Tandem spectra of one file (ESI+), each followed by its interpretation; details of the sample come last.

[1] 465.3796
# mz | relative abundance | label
85.1023 | 114 | 
89.0588 | 540 | 
99.1164 | 80 | C7H15+
113.1322 | 160 | C8H17+
117.0900 | 77 | C6H13O2+
133.0855 | 493 | 
155.0991 | 73 | 
177.1116 | 388 | 
178.1146 | 95 | 
195.1207 | 101 | C8H19O5+
221.1377 | 166 | 
271.2623 | 89 | C17H35O2+ (C8H18O5 lost)
283.1758 | 746 | C12H27O7+ (C13H26 lost)
284.1781 | 143 | 
315.2898 | 88 | C19H39O3+ (C6H14O4 lost)
427.3581 | 93 | 
451.3561 | 90 | 
465.3796 | 1000 | C25H53O7+ (precursor)
Assignment: Ion C25H53O7+, likely [M+H]+ of C25H52O7; structure open. RT 6.7 min.
Candidates for C25H52O7 [M+H]+, with the chance of each: CCCCCCCCCCCCCOCCOCCOCCOCCOCCOCCO 0.34; CC(C)CCCCCCCCCCOCCOCCOCCOCCOCCOCCO 0.13; not listed 0.53

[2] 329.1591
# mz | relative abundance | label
105.0319 | 163 | 
107.0485 | 1000 | C7H7O+
123.0426 | 95 | C7H7O2+
149.0597 | 936 | C9H9O2+ (C7H16O5 lost)
149.0951 | 502 | C10H13O+ (C6H12O6 lost)
150.0979 | 118 | 
173.0586 | 255 | C11H9O2+ (C5H16O5 lost)
173.0948 | 143 | C12H13O+ (C4H12O6 lost)
173.1329 | 88 | 
186.1037 | 91 | 
215.0698 | 175 | C13H11O3+ (C3H14O4 lost)
215.1042 | 271 | 
233.0796 | 348 | C13H13O4+ (C3H12O3 lost)
233.1160 | 213 | C14H17O3+ (C2H8O4 lost)
245.1139 | 115 | 
257.1217 | 138 | 
275.1306 | 214 | 
293.1356 | 90 | C16H21O5+ (2 H2O lost)
Assignment: Ion C16H25O7+, likely [M+H]+ of C16H24O7; structure open. RT 2.6 min.
Candidates for C16H24O7 [M+H]+, with the chance of each: Rhododendrin, CC(CCc1ccc(O)cc1)OC1OC(CO)C(O)C(O)C1O 0.47; CC(O)CCc1ccc(OC2OC(CO)C(O)C(O)C2O)cc1 0.10; not listed 0.43

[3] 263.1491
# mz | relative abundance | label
97.1000 | 147 | C7H13+ (C5H10O6 lost)
107.0852 | 42 | C8H11+ (C4H12O6 lost)
109.0994 | 32 | 
125.0950 | 272 | C8H13O+ (C4H10O5 lost)
126.0984 | 65 | 
127.1120 | 65 | C8H15O+ (C4H8O5 lost)
135.0804 | 37 | 
143.1063 | 40 | C8H15O2+ (C4H8O4 lost)
171.1013 | 222 | C9H15O3+ (C3H8O3 lost)
189.1122 | 413 | C9H17O4+ (C3H6O2 lost)
205.0859 | 54 | 
209.1529 | 81 | 
227.1277 | 1000 | C12H19O4+ (2 H2O lost)
227.1647 | 153 | 
228.1326 | 102 | 
228.1680 | 45 | 
245.1385 | 699 | C12H21O5+ (H2O lost)
246.1409 | 164 | 
Assignment: Ion C12H23O6+, likely [M+H]+ of C12H22O6; structure open. Likely class: Hydroxy acids and derivatives. RT 3.0 min.

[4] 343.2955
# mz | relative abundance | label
98.9497 | 14 | 
105.0326 | 58 | C7H5O+
106.0343 | 14 | 
115.0757 | 19 | 
132.1002 | 30 | 
133.1007 | 16 | 
141.0170 | 14 | 
159.1013 | 18 | 
163.0754 | 212 | C10H11O2+ (C9H28N2O lost)
164.0776 | 21 | 
165.1631 | 21 | 
215.0276 | 13 | 
240.2320 | 1000 | C15H30NO+ (C4H9NO2 lost)
241.2356 | 183 | 
242.2328 | 27 | 
291.1889 | 13 | 
325.2017 | 14 | 
343.2946 | 116 | C19H39N2O3+ (precursor)
Assignment: Ion formula C19H39N2O3+; adduct and structure open. Likely class: Carboxylic acids and derivatives. RT 4.8 min.

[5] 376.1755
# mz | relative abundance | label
105.0327 | 145 | C7H5O+
123.1219 | 24 | 
127.0726 | 27 | 
133.1040 | 25 | 
144.0262 | 24 | 
149.0359 | 29 | 
149.0594 | 1000 | C9H9O2+
150.0624 | 282 | 
207.0949 | 49 | 
243.1506 | 25 | 
299.2588 | 41 | 
312.2886 | 25 | 
315.1198 | 50 | C18H19O5+ (C2H7NO lost)
337.1002 | 32 | 
357.2387 | 38 | 
359.1471 | 73 | C20H23O6+ (NH3 lost)
360.1845 | 26 | 
361.2983 | 24 | 
Assignment: Ion formula C20H26NO6+; adduct and structure open. This ion alone may not settle the call. RT 5.6 min.

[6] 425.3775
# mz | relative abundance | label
95.0844 | 327 | C7H11+
107.0855 | 219 | C8H11+
109.1006 | 222 | C8H13+
143.0681 | 236 | 
149.1316 | 337 | C11H17+
163.1465 | 264 | C12H19+
179.1382 | 181 | 
203.1780 | 285 | C15H23+
205.1937 | 597 | C15H25+
206.2039 | 284 | 
217.1939 | 265 | C16H25+
245.2266 | 275 | C18H29+ (C12H20O lost)
257.2280 | 206 | 
271.2431 | 308 | 
329.2837 | 199 | C23H37O+ (C7H12 lost)
407.3664 | 204 | C30H47+ (H2O lost)
409.3490 | 293 | 
425.3771 | 1000 | C30H49O+ (precursor)
Assignment: Ion formula C30H49O+; adduct and structure open. Likely class: Prenol lipids. RT 8.4 min.

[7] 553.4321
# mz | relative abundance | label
85.0991 | 121 | 
87.0465 | 69 | 
89.0575 | 333 | 
90.0637 | 73 | 
99.1143 | 185 | 
111.1154 | 120 | C8H15+
133.0851 | 633 | C6H13O3+
134.0861 | 76 | 
177.1115 | 483 | C8H17O4+
221.1383 | 175 | C10H21O5+
271.2626 | 107 | C17H35O2+
283.1757 | 124 | C12H27O7+
315.2878 | 117 | C19H39O3+
327.1999 | 101 | C14H31O8+
371.2270 | 430 | C16H35O9+ (C13H26 lost)
372.2288 | 85 | 
509.4051 | 73 | C27H57O8+ (C2H4O lost)
553.4304 | 1000 | C29H61O9+ (precursor)
Assignment: Ion C29H61O9+, likely [M+H]+ of C29H60O9; structure open. Likely class: Organooxygen compounds. RT 6.7 min.
Candidates for C29H60O9 [M+H]+, with the chance of each: CCCCCCCCCCCCCOCCOCCOCCOCCOCCOCCOCCOCCO 0.36; CC(C)CCCCCCCCCCOCCOCCOCCOCCOCCOCCOCCOCCO 0.05; not listed 0.59

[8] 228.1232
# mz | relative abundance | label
89.0601 | 17 | 
105.0317 | 246 | 
107.0873 | 17 | 
121.0646 | 16 | 
123.0438 | 30 | 
123.0806 | 29 | 
127.0724 | 18 | 
127.1117 | 20 | 
133.1017 | 19 | 
149.0592 | 1000 | C9H9O2+ (C2H9NO2 lost)
150.0627 | 101 | 
151.1116 | 24 | 
153.0899 | 18 | 
154.1188 | 19 | 
191.1037 | 19 | 
209.1534 | 63 | 
211.0958 | 314 | C11H15O4+ (NH3 lost)
212.1012 | 53 | 
Assignment: Ion C11H18NO4+, likely [M+NH4]+ of C11H14O4; structure open. Likely class: Benzene and substituted derivatives. RT 3.4 min.
Candidates for C11H14O4 [M+NH4]+, with the chance of each: 2-(2-Hydroxyethoxy)ethyl benzoate, O=C(OCCOCCO)c1ccccc1 0.50; not listed 0.50

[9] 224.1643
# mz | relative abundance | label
97.0992 | 62 | 
107.0837 | 70 | 
108.0645 | 39 | 
122.0951 | 63 | C8H12N+ (C5H10O2 lost)
125.0946 | 252 | 
126.0989 | 43 | 
134.0954 | 577 | C9H12N+ (C4H10O2 lost)
135.1008 | 88 | 
136.1095 | 55 | 
143.1053 | 1000 | C8H15O2+ (C5H7N lost)
144.1117 | 196 | 
146.0963 | 54 | C10H12N+ (C3H10O2 lost)
164.1453 | 47 | 
188.1417 | 120 | C13H18N+ (2 H2O lost)
206.1533 | 541 | C13H20NO+ (H2O lost)
207.1541 | 95 | 
214.0975 | 40 | 
224.1643 | 730 | C13H22NO2+ (precursor)
Assignment: Ion C13H22NO2+, likely [M+H]+ of C13H21NO2; structure open. RT 4.0 min.

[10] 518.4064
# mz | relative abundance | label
125.0945 | 123 | 
171.1036 | 143 | C12H13N+•
189.1125 | 130 | C9H17O4+
209.0791 | 148 | C11H13O4+
227.1296 | 1000 | C15H17NO+•
228.1296 | 145 | 
243.1191 | 159 | 
245.1394 | 936 | C15H19NO2+•
246.1387 | 143 | 
309.2784 | 643 | C20H37O2+
310.2792 | 243 | 
313.2747 | 712 | 
314.2777 | 283 | 
315.2846 | 109 | 
481.3517 | 180 | 
483.3689 | 439 | C28H51O6+ (H2O + NH3 lost)
484.3703 | 360 | 
503.3931 | 162 | 
Assignment: Ion formula C28H56NO7+; adduct and structure open. Likely class: Glycerolipids. RT 7.9 min.

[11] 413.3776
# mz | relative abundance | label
95.0832 | 45 | 
105.0696 | 48 | C8H9+
109.0972 | 55 | 
133.1003 | 45 | C10H13+
159.1160 | 82 | C12H15+
173.1313 | 46 | C13H17+
175.1467 | 44 | C13H19+
185.1287 | 41 | 
199.1485 | 39 | C15H19+
213.1643 | 89 | 
215.1788 | 47 | C16H23+ (C13H26O lost)
219.1756 | 42 | 
231.1701 | 45 | 
329.2798 | 53 | 
395.3659 | 408 | C29H47+ (H2O lost)
396.3694 | 118 | 
411.3562 | 43 | 
413.3782 | 1000 | C29H49O+ (precursor)
Assignment: Ion formula C29H49O+; adduct and structure open. RT 8.0 min.
Candidates, with the chance of each: Ikshusterol, CCC(CCC(C)C1CCC2C3C(O)C=C4CC(O)CCC4(C)C3CCC12C)C(C)C as [M+H-H2O]+ 0.15; 4,4-dimethyl-8,14-cholestadien-3beta-ol, CC(C)CCCC(C)C1CC=C2C3=C(CCC21C)C1(C)CCC(O)C(C)(C)C1CC3 as [M+H]+ 0.05; not listed 0.80

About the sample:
Organism: Homo sapiens
Acquired on: maXis
Preparation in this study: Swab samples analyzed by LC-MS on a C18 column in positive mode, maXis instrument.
Sample metadata: method: C18 column, positive mode, maXis; material: swab, mouth
Title: Surferbiome London
MassIVE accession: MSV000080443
